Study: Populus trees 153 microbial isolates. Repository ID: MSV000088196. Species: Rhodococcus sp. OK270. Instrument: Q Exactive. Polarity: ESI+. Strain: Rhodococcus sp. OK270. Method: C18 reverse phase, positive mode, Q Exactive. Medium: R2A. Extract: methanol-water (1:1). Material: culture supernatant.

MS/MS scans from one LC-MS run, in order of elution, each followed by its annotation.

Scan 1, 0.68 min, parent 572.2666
strong (>30%): 212.103 [C9H14N3O3+] 152.057 [C5H6N5O+] 292.093 [C13H14N3O5+] 440.215 [C19H30N5O7+] 309.120 [C13H17N4O5+] 327.130 310.104 [C13H16N3O6+] 423.187 [C19H27N4O7+] 195.077 [C9H11N2O3+]
medium (5-30%): 458.225 [C19H32N5O8+] 213.087 [C9H13N2O4+] 133.061 [C4H9N2O3+] 326.172 [C15H24N3O5+] 246.145 [C10H20N3O4+] 129.102 201.123 [C9H17N2O3+] 293.077 395.193 229.119 [C10H17N2O4+] 572.264 [precursor] 184.108 [C8H14N3O2+] 336.156 [C16H22N3O5+]
Annotation: C23H38N7O10+; most likely C23H37N7O10 as [M+H]+. No structure assigned.

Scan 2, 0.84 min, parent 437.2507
strong (>30%): 227.114 [C9H15N4O3+] 110.071 [C5H8N3+]
medium (5-30%): 209.104 [C9H13N4O2+] 324.167 [C14H22N5O4+] 235.119 [C11H15N4O2+] 156.077 [C6H10N3O2+] 183.149 [C10H19N2O+] 348.203 [C17H26N5O3+] 437.251 [precursor] 211.144 [C11H19N2O2+] 330.193 [C17H24N5O2+] 138.066 [C6H8N3O+]
weak (<5%): 152.057 [C5H6N5O+] 228.118 419.240 [C20H31N6O4+] 306.157 [C14H20N5O3+] 120.081 181.109 237.099 129.102 136.076 166.061
Annotation: C20H33N6O5+; most likely C20H32N6O5 as [M+H]+. No structure assigned. Class: Polypeptides.

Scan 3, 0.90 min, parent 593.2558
strong (>30%): 189.087 [C7H13N2O4+] 258.109 [C10H16N3O5+] 405.177 377.182 593.257 [precursor] 387.167 446.189 [C17H28N5O9+]
medium (5-30%): 261.124 [C14H17N2O3+] 233.129 [C13H17N2O2+] 120.081 [C8H10N+] 240.098 [C10H14N3O4+] 171.077 [C7H11N2O3+] 318.145 [C16H20N3O4+] 359.172 [C18H23N4O4+] 575.246 [C26H35N6O9+] 276.119 [C10H18N3O6+] 360.155 [C18H22N3O5+] 230.114 [C9H16N3O4+] 428.178 [C17H26N5O8+] 406.181 300.135 [C16H18N3O3+] 378.185
Annotation: C26H37N6O10+; most likely C26H36N6O10 as [M+H]+. No structure assigned. Class: Polypeptides.

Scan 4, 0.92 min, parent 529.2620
strong (>30%): 187.108 [C8H15N2O3+] 244.129 [C10H18N3O4+]
medium (5-30%): 155.082 [C7H11N2O2+] 187.071 [C7H11N2O4+] 127.087 [C6H11N2O+] 343.198 529.270
weak (<5%): 188.111 244.093 [C9H14N3O5+] 129.102 343.163 315.167 159.077 268.129 226.119 286.140 245.133 486.251 511.252 318.130 485.283
Annotation: C22H37N6O9+; most likely C22H36N6O9 as [M+H]+. No structure assigned. Class: Polypeptides.
Structure candidates for C22H36N6O9 [M+H]+, most likely first: CC(NC(=O)C1CCCN1C(=O)CNC(=O)C(NC(=O)C(CCC(=O)O)NC(=O)CN)C(C)C)C(=O)O (in silico) (0.14); none of these (0.86)

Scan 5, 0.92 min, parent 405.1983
strong (>30%): 145.061 [C5H9N2O3+] 243.134 [C11H19N2O4+] 274.103 [C10H16N3O6+] 102.055 [C4H8NO2+] 187.072 [C7H11N2O4+] 136.062
medium (5-30%): 117.066 [C4H9N2O2+] 197.129 [C10H17N2O2+] 130.050 [C5H8NO3+] 132.102 [C6H14NO2+] 256.093 [C10H14N3O5+] 129.102 246.109 [C9H16N3O5+] 159.077 [C6H11N2O3+] 201.123 [C9H17N2O3+] 313.139 [C14H21N2O6+] 261.145 [C11H21N2O5+] 229.118 [C10H17N2O4+] 387.186 110.071 [C5H8N3+] 369.177 [C16H25N4O6+] 300.155 [C13H22N3O5+]
Annotation: C16H29N4O8+; most likely C16H28N4O8 as [M+H]+. No structure assigned.

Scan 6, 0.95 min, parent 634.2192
strong (>30%): 189.040 [C7H9O6+] 133.050 [C5H9O4+] 157.050 [C7H9O4+] 203.055 [C8H11O6+] 221.066 [C8H13O7+] 171.029 [C7H7O5+] 247.081 [C10H15O7+] 115.039 [C5H7O3+] 265.092 [C10H17O8+]
medium (5-30%): 175.060 [C7H11O5+] 187.060 [C8H11O5+] 145.050 [C6H9O4+] 229.071 [C10H13O6+] 169.050 [C8H9O4+] 212.056 [C9H10NO5+] 211.060 [C10H11O5+] 230.066 [C9H12NO6+] 125.023 [C6H5O3+] 143.034 [C6H7O4+] 139.039 [C7H7O3+] 222.069
weak (<5%): 430.230 [C17H36NO11+]
Annotation: C23H40NO19+; most likely C23H36O19 as [M+NH4]+. No structure assigned.

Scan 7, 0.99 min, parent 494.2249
strong (>30%): 212.103 [C9H14N3O3+] 195.077 [C9H11N2O3+] 296.124 [C13H18N3O5+] 265.118 [C13H17N2O4+] 283.129 [C13H19N2O5+] 182.081 [C9H12NO3+] 380.182 [C18H26N3O6+] 460.171 199.108 [C9H15N2O3+] 184.108 [C8H14N3O2+]
medium (5-30%): 372.156 [C19H22N3O5+] 267.109 [C11H15N4O4+] 418.161 [C20H24N3O7+] 251.114 [C11H15N4O3+] 110.071 [C5H8N3+] 313.151 [C13H21N4O5+] 278.114 [C13H16N3O4+] 476.213 [C22H30N5O7+] 295.140 [C13H19N4O4+] 136.076 [C8H10NO+] 494.227 [precursor] 279.098 [C13H15N2O5+]
Annotation: C22H32N5O8+; most likely C22H31N5O8 as [M+H]+. No structure assigned.
Structure candidates for C22H31N5O8 [M+H]+, most likely first: CC(O)C(NC(=O)C1CCCN1C(=O)C(N)CC(N)=O)C(=O)NC(Cc1ccc(O)cc1)C(=O)O (in silico) (0.13); none of these (0.87)

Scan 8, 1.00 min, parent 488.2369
strong (>30%): 318.130 [C12H20N3O7+]
medium (5-30%): 171.077 [C7H11N2O3+] 244.166 [C11H22N3O3+] 443.261 205.082 [C7H13N2O5+] 115.087 [C5H11N2O+] 129.102 444.263 247.111 319.133 261.091 167.082 [C8H11N2O2+] 143.118 [C7H15N2O+] 143.082 [C6H11N2O2+] 213.087 [C9H13N2O4+] 155.082 [C7H11N2O2+]
weak (<5%): 330.178 [C13H24N5O5+] 226.155 [C11H20N3O2+] 148.060 [C5H10NO4+] 199.108 [C9H15N2O3+] 201.123 [C9H17N2O3+] 417.180
Annotation: C20H34N5O9+; most likely C20H33N5O9 as [M+H]+. No structure assigned.

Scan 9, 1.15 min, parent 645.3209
strong (>30%): 487.252 [C20H35N6O8+] 412.220
medium (5-30%): 204.098 [C7H14N3O4+] 284.161 171.077 [C7H11N2O3+] 424.219 186.088 [C7H12N3O3+] 488.256 552.278 [C24H38N7O8+] 188.103 [C7H14N3O3+] 187.072 [C7H11N2O4+] 367.198 242.150 [C11H20N3O3+] 442.229 301.187 627.310 [C26H43N8O10+] 256.166 [C12H22N3O3+] 317.182 [C13H25N4O5+] 254.114 [C11H16N3O4+] 470.224 384.225 [C17H30N5O5+]
weak (<5%): 396.224
Annotation: C26H45N8O11+; most likely C26H44N8O11 as [M+H]+. No structure assigned.

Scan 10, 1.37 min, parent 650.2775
strong (>30%): 258.109 [C10H16N3O5+] 189.087 [C7H13N2O4+] 446.189 [C17H28N5O9+] 434.204
medium (5-30%): 276.119 [C10H18N3O6+] 428.178 [C17H26N5O8+] 171.077 [C7H11N2O3+] 462.199 240.098 [C10H14N3O4+] 444.188 447.193 315.130 188.103 [C7H14N3O3+]
weak (<5%): 177.103 [C10H13N2O+] 190.091 230.114 [C9H16N3O4+] 129.102 416.193 211.144 155.082 259.112 120.081
Annotation: C28H40N7O11+; most likely C28H39N7O11 as [M+H]+. No structure assigned. Class: Carboxylic acids and derivatives.

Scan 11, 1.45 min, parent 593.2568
strong (>30%): 258.109 [C10H16N3O5+] 389.167 [C15H25N4O8+] 201.087 [C8H13N2O4+] 371.157 [C15H23N4O7+]
medium (5-30%): 219.098 [C8H15N2O5+] 434.204 171.077 [C7H11N2O3+] 235.119 [C11H15N4O2+] 462.198 [C21H28N5O7+] 132.066 [C5H10NO3+] 177.102 [C10H13N2O+] 315.131 [C12H19N4O6+] 390.171 240.098 [C10H14N3O4+] 120.081 [C8H10N+] 364.162 [C16H22N5O5+] 230.114 [C9H16N3O4+] 444.187
weak (<5%): 188.103 [C7H14N3O3+] 129.102 202.090 236.122
Annotation: C26H37N6O10+; most likely C26H36N6O10 as [M+H]+. No structure assigned.
Structure candidates for C26H36N6O10 [M+H]+, most likely first: NCC(=O)NC(Cc1ccccc1)C(=O)N1CC(O)CC1C(=O)NCC(=O)NC(CO)C(=O)N1CC(O)CC1C(=O)O (in silico) (0.21); none of these (0.79)

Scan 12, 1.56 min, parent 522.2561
strong (>30%): 169.097 [C8H13N2O2+] 350.171 [C17H24N3O5+] 141.102 [C7H13N2O+]
medium (5-30%): 261.124 [C14H17N2O3+] 253.119 [C12H17N2O4+] 351.175 252.134 [C12H18N3O3+] 170.101
weak (<5%): 182.081 [C9H12NO3+] 262.127 145.097 270.145 129.102 173.092 136.076 115.087 504.246 209.092 332.161 187.108 341.182 155.081
Annotation: C24H36N5O8+; most likely C24H35N5O8 as [M+H]+. No structure assigned. Class: Polypeptides.
